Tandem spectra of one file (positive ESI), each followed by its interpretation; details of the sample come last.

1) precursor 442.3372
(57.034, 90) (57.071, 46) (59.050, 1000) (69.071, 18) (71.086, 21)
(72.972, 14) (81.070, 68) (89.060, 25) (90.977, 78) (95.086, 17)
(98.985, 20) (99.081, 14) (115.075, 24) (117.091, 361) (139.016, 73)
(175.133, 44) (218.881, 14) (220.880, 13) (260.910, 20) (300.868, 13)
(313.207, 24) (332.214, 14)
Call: PPG (7), CC(O)COC(C)COC(C)COC(C)COC(C)COC(C)COC(C)CO or a close isomer (C21H44O8, [M+NH4]+). Class: Organooxygen compounds. Observed at 1974 s.
Assigned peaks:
57.034: C3H5O+
57.071: C4H9+
59.050: C3H7O+
81.070: C6H9+
117.091: C6H13O2+
175.133: C9H19O3+
Chance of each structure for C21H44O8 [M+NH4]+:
PPG (7), CC(O)COC(C)COC(C)COC(C)COC(C)COC(C)COC(C)CO (34%)
CC(O)COCC(C)OCC(C)OCC(C)OCC(C)OCC(C)OCC(C)O (6%)
none of these (60%)

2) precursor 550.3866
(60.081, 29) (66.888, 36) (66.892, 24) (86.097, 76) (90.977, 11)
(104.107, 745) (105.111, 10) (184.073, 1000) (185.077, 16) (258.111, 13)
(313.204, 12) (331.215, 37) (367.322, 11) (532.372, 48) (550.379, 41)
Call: lysophosphatidylcholine; LPC 20:1; C28H56NO7P; [M+H]+. Observed at 2003 s.
Assigned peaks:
86.097: C5H12N+
104.107: C5H14NO+
184.073: C5H15NO4P+

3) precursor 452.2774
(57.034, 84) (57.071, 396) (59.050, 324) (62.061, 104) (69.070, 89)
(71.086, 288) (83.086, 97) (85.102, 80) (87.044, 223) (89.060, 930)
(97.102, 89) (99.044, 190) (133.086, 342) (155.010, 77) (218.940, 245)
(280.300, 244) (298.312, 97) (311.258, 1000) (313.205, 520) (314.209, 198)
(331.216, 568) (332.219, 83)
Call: Lipid: LPE 16:1 (C21H42NO7P, [M+H]+). Observed at 1938 s.
Assigned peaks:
57.034: C3H5O+
57.071: C4H9+
59.050: C3H7O+
62.061: C2H8NO+
69.070: C5H9+
71.086: C5H11+
83.086: C6H11+
85.102: C6H13+
87.044: C4H7O2+
89.060: C4H9O2+
97.102: C7H13+
99.044: C5H7O2+
133.086: C6H13O3+
155.010: C3H8O5P+
280.300: C19H38N+ loss of C2H5O7P
298.312: C19H40NO+ loss of C2H3O6P
311.258: C19H35O3+ loss of C2H8NO4P
313.205: C20H27NO2+•
331.216: C20H29NO3+•

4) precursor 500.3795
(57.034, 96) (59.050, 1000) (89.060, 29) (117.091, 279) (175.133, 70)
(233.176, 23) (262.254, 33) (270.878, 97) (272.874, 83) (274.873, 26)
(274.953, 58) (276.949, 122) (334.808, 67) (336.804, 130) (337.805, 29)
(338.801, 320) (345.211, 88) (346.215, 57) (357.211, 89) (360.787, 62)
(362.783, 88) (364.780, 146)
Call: PPG (8), CC(O)COC(C)COC(C)COC(C)COC(C)COC(C)COC(C)COC(C)CO or a close isomer (C24H50O9, [M+NH4]+). Observed at 2002 s.
Assigned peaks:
57.034: C3H5O+
59.050: C3H7O+
117.091: C6H13O2+
175.133: C9H19O3+
Chance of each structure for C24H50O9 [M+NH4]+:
PPG (8), CC(O)COC(C)COC(C)COC(C)COC(C)COC(C)COC(C)COC(C)CO (35%)
CC(O)COC(C)COC(C)COC(C)COCC(C)OCC(C)OCC(C)OCC(C)O (10%)
none of these (55%)

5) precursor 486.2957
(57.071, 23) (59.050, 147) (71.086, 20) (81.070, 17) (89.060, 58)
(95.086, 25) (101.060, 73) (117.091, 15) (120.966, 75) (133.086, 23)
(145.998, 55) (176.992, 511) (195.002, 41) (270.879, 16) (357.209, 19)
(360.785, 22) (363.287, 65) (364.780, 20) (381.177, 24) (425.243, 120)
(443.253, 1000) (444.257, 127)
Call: The ion is C23H46NNaO6P+. Class: Glycerophospholipids. Observed at 1986 s.
Assigned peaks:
59.050: C3H7O+
101.060: C5H9O2+
145.998: C2H6NNaO3P+
176.992: C3H7NaO5P+
363.287: C21H40NaO3+ loss of C2H6NO3P
425.243: C21H39NaO5P+ loss of C2H7NO
443.253: C21H41NaO6P+ loss of C2H5N

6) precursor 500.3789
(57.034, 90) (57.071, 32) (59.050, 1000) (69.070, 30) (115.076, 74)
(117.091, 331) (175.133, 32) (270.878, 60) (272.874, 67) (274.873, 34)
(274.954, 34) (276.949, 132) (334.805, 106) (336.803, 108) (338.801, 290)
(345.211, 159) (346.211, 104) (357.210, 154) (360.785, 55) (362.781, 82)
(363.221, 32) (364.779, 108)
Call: PPG (8), CC(O)COC(C)COC(C)COC(C)COC(C)COC(C)COC(C)COC(C)CO or a close isomer (C24H50O9, [M+NH4]+). Observed at 1984 s.
Assigned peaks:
57.034: C3H5O+
59.050: C3H7O+
115.076: C6H11O2+
117.091: C6H13O2+
Chance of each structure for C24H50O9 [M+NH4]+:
PPG (8), CC(O)COC(C)COC(C)COC(C)COC(C)COC(C)COC(C)COC(C)CO (35%)
CC(O)COC(C)COC(C)COC(C)COCC(C)OCC(C)OCC(C)OCC(C)O (10%)
none of these (55%)

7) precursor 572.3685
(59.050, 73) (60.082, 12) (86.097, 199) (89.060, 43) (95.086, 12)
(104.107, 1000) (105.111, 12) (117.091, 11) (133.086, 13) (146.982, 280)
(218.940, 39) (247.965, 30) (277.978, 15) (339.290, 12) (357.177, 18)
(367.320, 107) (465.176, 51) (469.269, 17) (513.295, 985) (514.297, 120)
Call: Ion C28H56NNaO7P+, likely [M+Na]+ of C28H56NO7P; structure open. Observed at 1935 s.
Assigned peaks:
59.050: C3H7O+
86.097: C5H12N+
104.107: C5H14NO+
146.982: C2H5NaO4P+
367.320: C21H44NaO3+
513.295: C25H47NaO7P+ loss of C3H9N

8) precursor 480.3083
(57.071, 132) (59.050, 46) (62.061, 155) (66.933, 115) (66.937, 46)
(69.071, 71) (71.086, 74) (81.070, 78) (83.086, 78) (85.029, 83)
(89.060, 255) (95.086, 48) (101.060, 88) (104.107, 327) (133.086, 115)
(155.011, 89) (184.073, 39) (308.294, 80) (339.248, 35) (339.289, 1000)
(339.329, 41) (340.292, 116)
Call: Lipid: LPE 18:1 (C23H46NO7P, [M+H]+). Observed at 1929 s.
Assigned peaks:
57.071: C4H9+
59.050: C3H7O+
62.061: C2H8NO+
69.071: C5H9+
71.086: C5H11+
81.070: C6H9+
83.086: C6H11+
85.029: C4H5O2+
89.060: C4H9O2+
95.086: C7H11+
101.060: C5H9O2+
133.086: C6H13O3+
155.011: C3H8O5P+

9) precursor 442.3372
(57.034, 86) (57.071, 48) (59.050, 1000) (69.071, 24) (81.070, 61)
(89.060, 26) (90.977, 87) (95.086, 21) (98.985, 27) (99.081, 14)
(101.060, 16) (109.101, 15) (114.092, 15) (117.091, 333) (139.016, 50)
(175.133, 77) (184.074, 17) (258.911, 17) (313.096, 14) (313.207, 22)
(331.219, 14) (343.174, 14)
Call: PPG (7), CC(O)COC(C)COC(C)COC(C)COC(C)COC(C)COC(C)CO or a close isomer (C21H44O8, [M+NH4]+). Observed at 1980 s.
Assigned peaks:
57.034: C3H5O+
57.071: C4H9+
59.050: C3H7O+
81.070: C6H9+
117.091: C6H13O2+
175.133: C9H19O3+
Chance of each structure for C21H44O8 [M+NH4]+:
PPG (7), CC(O)COC(C)COC(C)COC(C)COC(C)COC(C)COC(C)CO (34%)
CC(O)COCC(C)OCC(C)OCC(C)OCC(C)OCC(C)OCC(C)O (6%)
none of these (60%)

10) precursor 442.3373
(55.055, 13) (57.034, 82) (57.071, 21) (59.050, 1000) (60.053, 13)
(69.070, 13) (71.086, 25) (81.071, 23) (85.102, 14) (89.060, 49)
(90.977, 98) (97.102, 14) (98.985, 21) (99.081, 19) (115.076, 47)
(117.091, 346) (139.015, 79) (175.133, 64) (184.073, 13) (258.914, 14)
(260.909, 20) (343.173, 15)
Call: PPG (7), CC(O)COC(C)COC(C)COC(C)COC(C)COC(C)COC(C)CO or a close isomer (C21H44O8, [M+NH4]+). Observed at 2001 s.
Assigned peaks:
57.034: C3H5O+
59.050: C3H7O+
89.060: C4H9O2+
115.076: C6H11O2+
117.091: C6H13O2+
175.133: C9H19O3+
Chance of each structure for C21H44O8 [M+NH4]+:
PPG (7), CC(O)COC(C)COC(C)COC(C)COC(C)COC(C)COC(C)CO (34%)
CC(O)COCC(C)OCC(C)OCC(C)OCC(C)OCC(C)OCC(C)O (6%)
none of these (60%)

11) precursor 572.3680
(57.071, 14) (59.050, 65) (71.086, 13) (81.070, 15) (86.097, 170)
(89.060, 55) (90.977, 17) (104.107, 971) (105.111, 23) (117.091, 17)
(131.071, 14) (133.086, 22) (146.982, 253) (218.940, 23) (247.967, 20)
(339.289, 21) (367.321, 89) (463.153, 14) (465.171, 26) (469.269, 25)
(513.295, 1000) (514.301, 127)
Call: Ion C28H56NNaO7P+, likely [M+Na]+ of C28H56NO7P; structure open. Observed at 1946 s.
Assigned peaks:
59.050: C3H7O+
86.097: C5H12N+
104.107: C5H14NO+
146.982: C2H5NaO4P+
367.321: C23H43O3+
513.295: C25H47NaO7P+ loss of C3H9N

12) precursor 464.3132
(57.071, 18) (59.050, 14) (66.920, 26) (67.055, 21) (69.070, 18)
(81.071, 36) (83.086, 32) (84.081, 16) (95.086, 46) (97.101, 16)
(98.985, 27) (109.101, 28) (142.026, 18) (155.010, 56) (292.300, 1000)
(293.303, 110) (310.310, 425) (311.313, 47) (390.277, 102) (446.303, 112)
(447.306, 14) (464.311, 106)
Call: Ion C23H47NO6P+, likely [M+H]+ of C23H46NO6P; structure open. Observed at 1985 s.
Assigned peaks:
95.086: C7H11+
155.010: C3H8O5P+
292.300: C20H38N+ loss of C3H9O6P
310.310: C20H40NO+ loss of C3H7O5P
390.277: C20H41NO4P+ loss of C3H6O2
464.311: C23H47NO6P+ (precursor)
Chance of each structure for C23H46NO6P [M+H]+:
CCCCCC=CCC=CCCCCCCCCNCCOP(=O)(O)OCC(O)CO (in silico) (13%)
none of these (87%)

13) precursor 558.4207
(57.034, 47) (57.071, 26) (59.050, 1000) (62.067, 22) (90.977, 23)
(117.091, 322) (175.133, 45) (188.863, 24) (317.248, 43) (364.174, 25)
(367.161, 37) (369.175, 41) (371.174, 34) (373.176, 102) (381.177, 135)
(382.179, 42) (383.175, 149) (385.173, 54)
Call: The ion is C27H60NO10+. This ion alone may not settle the call. Observed at 1997 s.
Assigned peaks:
57.034: C3H5O+
59.050: C3H7O+
117.091: C6H13O2+
175.133: C9H19O3+

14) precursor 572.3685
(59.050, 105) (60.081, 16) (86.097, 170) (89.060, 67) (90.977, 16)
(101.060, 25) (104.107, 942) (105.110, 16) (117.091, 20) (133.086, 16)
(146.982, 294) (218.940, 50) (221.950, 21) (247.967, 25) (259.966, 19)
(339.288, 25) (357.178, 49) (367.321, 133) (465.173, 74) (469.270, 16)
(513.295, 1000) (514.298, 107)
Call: Ion C28H56NNaO7P+, likely [M+Na]+ of C28H56NO7P; structure open. Observed at 1929 s.
Assigned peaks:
59.050: C3H7O+
86.097: C5H12N+
104.107: C5H14NO+
146.982: C2H5NaO4P+
367.321: C23H43O3+
513.295: C25H47NaO7P+ loss of C3H9N

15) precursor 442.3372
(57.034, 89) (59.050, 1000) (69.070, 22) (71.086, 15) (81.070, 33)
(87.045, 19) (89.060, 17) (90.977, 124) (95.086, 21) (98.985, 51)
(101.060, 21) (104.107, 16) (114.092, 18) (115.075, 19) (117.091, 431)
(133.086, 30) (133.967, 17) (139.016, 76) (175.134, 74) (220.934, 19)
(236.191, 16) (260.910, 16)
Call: PPG (7), CC(O)COC(C)COC(C)COC(C)COC(C)COC(C)COC(C)CO or a close isomer (C21H44O8, [M+NH4]+). Observed at 1930 s.
Assigned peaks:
57.034: C3H5O+
59.050: C3H7O+
117.091: C6H13O2+
175.134: C9H19O3+
Chance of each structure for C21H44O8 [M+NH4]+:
PPG (7), CC(O)COC(C)COC(C)COC(C)COC(C)COC(C)COC(C)CO (34%)
CC(O)COCC(C)OCC(C)OCC(C)OCC(C)OCC(C)OCC(C)O (6%)
none of these (60%)

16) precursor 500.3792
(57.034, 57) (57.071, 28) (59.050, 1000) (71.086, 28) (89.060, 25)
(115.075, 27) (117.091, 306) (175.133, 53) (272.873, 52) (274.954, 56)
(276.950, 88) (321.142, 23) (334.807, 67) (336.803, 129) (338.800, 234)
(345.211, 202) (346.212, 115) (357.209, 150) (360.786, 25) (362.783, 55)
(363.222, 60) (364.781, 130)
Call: PPG (8), CC(O)COC(C)COC(C)COC(C)COC(C)COC(C)COC(C)COC(C)CO or a close isomer (C24H50O9, [M+NH4]+). Class: Organooxygen compounds. Observed at 1971 s.
Assigned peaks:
57.034: C3H5O+
59.050: C3H7O+
117.091: C6H13O2+
175.133: C9H19O3+
Chance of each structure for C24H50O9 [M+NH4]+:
PPG (8), CC(O)COC(C)COC(C)COC(C)COC(C)COC(C)COC(C)COC(C)CO (35%)
CC(O)COC(C)COC(C)COC(C)COCC(C)OCC(C)OCC(C)OCC(C)O (10%)
none of these (55%)

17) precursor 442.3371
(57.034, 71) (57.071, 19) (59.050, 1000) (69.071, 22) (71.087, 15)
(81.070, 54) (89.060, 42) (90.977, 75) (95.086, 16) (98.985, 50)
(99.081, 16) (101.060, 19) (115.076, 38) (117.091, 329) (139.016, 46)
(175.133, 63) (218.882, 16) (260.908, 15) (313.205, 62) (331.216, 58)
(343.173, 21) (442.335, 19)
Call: PPG (7), CC(O)COC(C)COC(C)COC(C)COC(C)COC(C)COC(C)CO or a close isomer (C21H44O8, [M+NH4]+). Observed at 1955 s.
Assigned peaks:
57.034: C3H5O+
59.050: C3H7O+
81.070: C6H9+
89.060: C4H9O2+
117.091: C6H13O2+
175.133: C9H19O3+
442.335: C21H48NO8+ (precursor)
Chance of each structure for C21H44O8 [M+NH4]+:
PPG (7), CC(O)COC(C)COC(C)COC(C)COC(C)COC(C)COC(C)CO (34%)
CC(O)COCC(C)OCC(C)OCC(C)OCC(C)OCC(C)OCC(C)O (6%)
none of these (60%)

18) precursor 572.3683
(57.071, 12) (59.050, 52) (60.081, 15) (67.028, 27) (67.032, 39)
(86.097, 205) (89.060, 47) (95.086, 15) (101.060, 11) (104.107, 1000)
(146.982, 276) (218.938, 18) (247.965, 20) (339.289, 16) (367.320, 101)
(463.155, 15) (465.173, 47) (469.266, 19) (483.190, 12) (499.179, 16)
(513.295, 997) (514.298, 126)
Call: Ion C28H56NNaO7P+, likely [M+Na]+ of C28H56NO7P; structure open. Observed at 1940 s.
Assigned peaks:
59.050: C3H7O+
86.097: C5H12N+
104.107: C5H14NO+
146.982: C2H5NaO4P+
367.320: C21H44NaO3+

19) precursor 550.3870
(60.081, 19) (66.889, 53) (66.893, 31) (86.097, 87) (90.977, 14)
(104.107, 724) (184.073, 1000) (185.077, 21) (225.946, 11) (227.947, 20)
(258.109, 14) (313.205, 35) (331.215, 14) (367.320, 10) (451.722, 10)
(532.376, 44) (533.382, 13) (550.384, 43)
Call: Level 3: LPC 20:1 | C28H56NO7P | [M+H]+. Observed at 2009 s.
Assigned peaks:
86.097: C5H12N+
104.107: C5H14NO+
184.073: C5H15NO4P+
532.376: C28H55NO6P+ loss of H2O
550.384: C28H57NO7P+ (precursor)

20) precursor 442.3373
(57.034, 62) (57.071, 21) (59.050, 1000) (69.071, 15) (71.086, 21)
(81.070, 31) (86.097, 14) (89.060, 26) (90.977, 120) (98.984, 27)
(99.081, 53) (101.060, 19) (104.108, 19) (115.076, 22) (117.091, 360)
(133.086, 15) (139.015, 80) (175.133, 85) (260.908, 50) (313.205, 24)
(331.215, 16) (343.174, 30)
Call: PPG (7), CC(O)COC(C)COC(C)COC(C)COC(C)COC(C)COC(C)CO or a close isomer (C21H44O8, [M+NH4]+). Observed at 1940 s.
Assigned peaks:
57.034: C3H5O+
59.050: C3H7O+
99.081: C6H11O+
117.091: C6H13O2+
175.133: C9H19O3+
Chance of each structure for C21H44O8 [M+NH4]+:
PPG (7), CC(O)COC(C)COC(C)COC(C)COC(C)COC(C)COC(C)CO (34%)
CC(O)COCC(C)OCC(C)OCC(C)OCC(C)OCC(C)OCC(C)O (6%)
none of these (60%)

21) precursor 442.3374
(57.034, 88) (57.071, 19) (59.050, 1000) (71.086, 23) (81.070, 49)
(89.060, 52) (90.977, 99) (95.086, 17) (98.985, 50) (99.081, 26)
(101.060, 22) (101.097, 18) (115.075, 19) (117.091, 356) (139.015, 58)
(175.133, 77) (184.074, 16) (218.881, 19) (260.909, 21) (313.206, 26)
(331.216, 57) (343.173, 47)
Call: PPG (7), CC(O)COC(C)COC(C)COC(C)COC(C)COC(C)COC(C)CO or a close isomer (C21H44O8, [M+NH4]+). Observed at 1968 s.
Assigned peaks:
57.034: C3H5O+
59.050: C3H7O+
81.070: C6H9+
89.060: C4H9O2+
117.091: C6H13O2+
175.133: C9H19O3+
Chance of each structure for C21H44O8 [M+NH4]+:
PPG (7), CC(O)COC(C)COC(C)COC(C)COC(C)COC(C)COC(C)CO (34%)
CC(O)COCC(C)OCC(C)OCC(C)OCC(C)OCC(C)OCC(C)O (6%)
none of these (60%)

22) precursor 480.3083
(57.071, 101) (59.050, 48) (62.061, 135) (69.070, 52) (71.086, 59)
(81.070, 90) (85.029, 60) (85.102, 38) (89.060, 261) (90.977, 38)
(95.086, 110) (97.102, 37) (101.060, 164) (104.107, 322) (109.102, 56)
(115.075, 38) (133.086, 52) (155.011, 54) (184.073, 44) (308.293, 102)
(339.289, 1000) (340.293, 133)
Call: Lipid: LPE 18:1 (C23H46NO7P, [M+H]+). Observed at 1936 s.
Assigned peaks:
57.071: C4H9+
59.050: C3H7O+
62.061: C2H8NO+
69.070: C5H9+
71.086: C5H11+
81.070: C6H9+
85.029: C4H5O2+
89.060: C4H9O2+
95.086: C7H11+
101.060: C5H9O2+
109.102: C8H13+
133.086: C6H13O3+
155.011: C3H8O5P+

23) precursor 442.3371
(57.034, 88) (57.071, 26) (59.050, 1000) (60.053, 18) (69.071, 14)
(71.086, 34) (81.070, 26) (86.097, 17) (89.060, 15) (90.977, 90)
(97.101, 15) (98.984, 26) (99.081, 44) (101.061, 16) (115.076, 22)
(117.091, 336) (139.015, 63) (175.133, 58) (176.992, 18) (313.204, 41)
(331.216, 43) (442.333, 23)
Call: PPG (7), CC(O)COC(C)COC(C)COC(C)COC(C)COC(C)COC(C)CO or a close isomer (C21H44O8, [M+NH4]+). Observed at 1949 s.
Assigned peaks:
57.034: C3H5O+
59.050: C3H7O+
99.081: C6H11O+
117.091: C6H13O2+
175.133: C9H19O3+
442.333: C21H48NO8+ (precursor)
Chance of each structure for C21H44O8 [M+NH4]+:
PPG (7), CC(O)COC(C)COC(C)COC(C)COC(C)COC(C)COC(C)CO (33%)
CC(O)COCC(C)OCC(C)OCC(C)OCC(C)OCC(C)OCC(C)O (6%)
none of these (61%)

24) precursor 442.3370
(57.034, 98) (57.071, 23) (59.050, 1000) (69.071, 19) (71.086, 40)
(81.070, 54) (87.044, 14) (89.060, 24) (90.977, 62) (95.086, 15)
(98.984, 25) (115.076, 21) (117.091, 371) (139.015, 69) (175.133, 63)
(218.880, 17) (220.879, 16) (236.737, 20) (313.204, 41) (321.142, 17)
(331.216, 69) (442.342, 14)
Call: PPG (7), CC(O)COC(C)COC(C)COC(C)COC(C)COC(C)COC(C)CO or a close isomer (C21H44O8, [M+NH4]+). Observed at 1961 s.
Assigned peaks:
57.034: C3H5O+
59.050: C3H7O+
81.070: C6H9+
117.091: C6H13O2+
175.133: C9H19O3+
442.342: C21H48NO8+ (precursor)
Chance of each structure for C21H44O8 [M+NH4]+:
PPG (7), CC(O)COC(C)COC(C)COC(C)COC(C)COC(C)COC(C)CO (33%)
CC(O)COCC(C)OCC(C)OCC(C)OCC(C)OCC(C)OCC(C)O (6%)
none of these (61%)

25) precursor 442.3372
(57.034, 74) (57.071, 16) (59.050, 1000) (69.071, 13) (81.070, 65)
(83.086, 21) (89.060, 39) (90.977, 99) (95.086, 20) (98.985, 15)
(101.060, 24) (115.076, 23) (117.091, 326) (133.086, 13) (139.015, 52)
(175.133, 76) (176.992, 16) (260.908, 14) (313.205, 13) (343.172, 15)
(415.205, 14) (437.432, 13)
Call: PPG (7), CC(O)COC(C)COC(C)COC(C)COC(C)COC(C)COC(C)CO or a close isomer (C21H44O8, [M+NH4]+). Observed at 1986 s.
Assigned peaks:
57.034: C3H5O+
59.050: C3H7O+
81.070: C6H9+
117.091: C6H13O2+
175.133: C9H19O3+
Chance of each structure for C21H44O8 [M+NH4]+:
PPG (7), CC(O)COC(C)COC(C)COC(C)COC(C)COC(C)COC(C)CO (34%)
CC(O)COCC(C)OCC(C)OCC(C)OCC(C)OCC(C)OCC(C)O (6%)
none of these (60%)

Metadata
Organism: Bathymodiolus childressi
Mass spectrometer: Q Exactive
Preparation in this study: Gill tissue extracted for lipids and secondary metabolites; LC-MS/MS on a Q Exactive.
Sample metadata: material: gill tissue
Project: Bathymodiolus comp
